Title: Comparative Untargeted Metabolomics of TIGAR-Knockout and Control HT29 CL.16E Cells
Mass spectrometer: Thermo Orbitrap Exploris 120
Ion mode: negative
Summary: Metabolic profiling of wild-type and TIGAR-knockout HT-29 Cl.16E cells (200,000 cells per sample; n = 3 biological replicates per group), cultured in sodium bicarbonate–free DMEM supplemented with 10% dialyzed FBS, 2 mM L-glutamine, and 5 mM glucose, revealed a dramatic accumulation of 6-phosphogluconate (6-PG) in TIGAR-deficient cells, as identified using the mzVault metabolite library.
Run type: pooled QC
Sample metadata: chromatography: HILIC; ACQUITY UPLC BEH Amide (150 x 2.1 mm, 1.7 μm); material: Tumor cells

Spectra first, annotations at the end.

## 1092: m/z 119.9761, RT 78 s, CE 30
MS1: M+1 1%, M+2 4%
119.9761/100.0 C2H2NO3S- precursor
79.9573/32.3
93.0207/3.5
89.9655/3.5 CNO2S- (CH2O lost)
61.9883/2.1
76.9701/0.8
## 1114: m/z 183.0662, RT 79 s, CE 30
139.0765/100.0 C8H11O2- (CO2 lost)
183.0663/92.6 C9H11O4- precursor
112.9611/12.8
140.0798/5.1
## 1126: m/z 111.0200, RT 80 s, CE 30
111.0201/100.0 C4H3N2O2- precursor
41.9986/76.3 CNO- (C3H3NO lost)
68.0254/43.6
41.0146/30.0
84.0202/19.5
68.0141/16.3 C3H2NO- (HNCO lost)
69.0095/13.8 C2HN2O- (C2H2O lost)
67.0300/9.8 C3H3N2- (CO2 lost)
85.0043/7.8 C2HN2O2- (C2H2 lost)
83.0502/5.2
83.0139/4.1
40.0192/4.0 C2H2N- (C2HNO2 lost)
80.9654/3.9
55.0189/3.7 C3H3O- (CN2O lost)
82.0297/3.4
77.9657/3.2
67.0189/3.1
66.0098/2.9
72.9776/2.9
## 1141: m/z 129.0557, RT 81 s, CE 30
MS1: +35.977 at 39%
85.0294/100.0 C4H5O2- (C2H4O lost)
129.0558/52.1 C6H9O3- precursor
68.9984/30.3 C3HO2- (C3H8O lost)
86.0249/21.5
41.9985/19.9
58.0297/16.8
87.0200/12.4
79.9572/12.3
87.0563/12.2
88.0405/9.6
58.9939/8.9
56.9806/7.6
87.0088/6.6 C3H3O3- (C3H6 lost)
57.0346/6.2 C3H5O- (C3H4O2 lost)
111.0455/5.9 C6H7O2- (H2O lost)
85.0046/5.4
101.0359/4.2
73.0408/4.1
111.0567/4.1
81.9527/3.8
59.0139/3.8
99.9951/3.7
68.0143/3.4
73.0297/3.3
80.9650/3.0
85.0660/3.0
112.9802/2.7
70.0299/2.5
100.0403/2.4
77.9647/2.3
## 1143: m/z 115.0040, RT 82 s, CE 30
71.0137/100.0 C3H3O2- (CO2 lost)
71.0506/14.8
## 1152: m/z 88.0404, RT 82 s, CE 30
43.0191/100.0 C2H3O- (CH3NO lost)
41.9987/76.1 CNO- (C2H6O lost)
42.0493/67.1
## 1183: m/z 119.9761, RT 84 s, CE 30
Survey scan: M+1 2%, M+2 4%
119.9762/100.0 C2H2NO3S- precursor
79.9574/30.1
93.0207/13.2
61.9884/5.2
89.9655/3.6 CNO2S- (CH2O lost)
66.0098/2.7
76.9702/1.4 CHO2S- (HNCO lost)
41.0146/0.7
65.0146/0.7
## 1186: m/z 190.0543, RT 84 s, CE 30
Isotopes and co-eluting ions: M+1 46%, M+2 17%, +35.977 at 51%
148.0436/100.0 C5H10NO2S- (C2H2O lost)
46.9961/89.2 CH3S- (C6H9NO3 lost)
142.0510/73.1 C6H8NO3- (CH4S lost)
110.0360/42.0
190.0542/36.0 C7H12NO3S- precursor
98.0612/20.2 C5H8NO- (C2H4O2S lost)
84.0454/15.8 C4H6NO- (C3H6O2S lost)
112.0401/11.7
59.0139/7.2
111.0202/5.8
154.8745/4.8
124.0067/3.9
73.0296/3.6
79.9812/3.6
149.0478/3.5
146.0629/2.8
70.9838/2.6
143.0706/2.6
80.0707/2.6
163.0142/2.5
100.0400/2.3 C4H6NO2- (C3H6OS lost)
80.9654/2.2
## 1198: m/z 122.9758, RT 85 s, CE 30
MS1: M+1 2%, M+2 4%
122.9756/100.0 C2H3O4S- precursor
94.9807/41.4 CH3O3S- (CO lost)
79.9572/31.9
64.9702/2.1 HO2S- (C2H2O2 lost)
59.0137/1.7 C2H3O2- (O2S lost)
44.9981/1.5
## 1203: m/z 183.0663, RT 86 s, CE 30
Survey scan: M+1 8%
139.0764/100.0 C8H11O2- (CO2 lost)
183.0661/93.9 C9H11O4- precursor
112.9611/7.7
135.9710/5.9
140.0800/4.6
## 1209: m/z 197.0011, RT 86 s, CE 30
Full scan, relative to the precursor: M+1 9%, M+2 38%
125.0163/100.0 C7H6Cl- (C2O3 lost)
73.9705/13.4
155.0283/6.8
126.0198/5.3
152.0275/2.5
## 1217: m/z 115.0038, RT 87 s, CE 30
71.0137/100.0 C3H3O2- (CO2 lost)
41.9986/24.8
61.0481/18.1
98.0372/17.1

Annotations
1092 (119.9761): Ion C2H2NO3S-, likely [M-H]- of C2H3NO3S; structure open.
Possible structures for C2H3NO3S [M-H]- (probability): cyanomethanesulfonic acid, N#CCS(=O)(=O)O 42%; N-(oxomethylidene)methanesulfonamide, CS(=O)(=O)N=C=O 7%; methyl azanylidynemethanesulfonate, COS(=O)(=O)C#N 7%; 1H-azirine-2-sulfonic acid, O=S(=O)(O)C1=CN1 4%; other 40%
1114 (183.0662): Ion C9H11O4-, likely [M-H]- of C9H12O4; structure open.
1126 (111.0200): The ion is C4H3N2O2-.
1141 (129.0557): The ion is C6H9O3-.
1143 (115.0040): The ion is C4H3O4-.
1152 (88.0404): The ion is C3H6NO2-.
Possible structures for C3H7NO2 [M-H]- (probability): Alanine, CC(N)C(=O)O 14%; Lactamide, CC(O)C(N)=O 3%; other 83%
1183 (119.9761): The ion is C2H2NO3S-.
1186 (190.0543): Level 2: N-acetyl-dl-methionine | C7H13NO3S | [M-H]- | CSCCC(NC(C)=O)C(=O)O No standard was run, so an isomer is possible.
1198 (122.9758): Ion C2H3O4S-, likely [M-H]- of C2H4O4S; structure open.
Possible structures for C2H4O4S [M-H]- (probability): Sulfoacetaldehyde, O=CCS(=O)(=O)O 48%; oxirane-2-sulfonic acid, O=S(=O)(O)C1CO1 4%; other 48%
1203 (183.0663): Ion C9H11O4-, likely [M-H]- of C9H12O4; structure open.
1209 (197.0011): Ion C9H6ClO3-, likely [M-H]- of C9H7ClO3; structure open. Class: Benzene and substituted derivatives.
Possible structures for C9H7ClO3 [M-H]- (probability): 3-(4-chlorophenyl)-2-oxopropanoic acid, O=C(O)C(=O)Cc1ccc(Cl)cc1 6%; 3-(3-chlorophenyl)-2-oxopropanoic acid, O=C(O)C(=O)Cc1cccc(Cl)c1 4%; other 90%
1217 (115.0038): The ion is C4H3O4-.
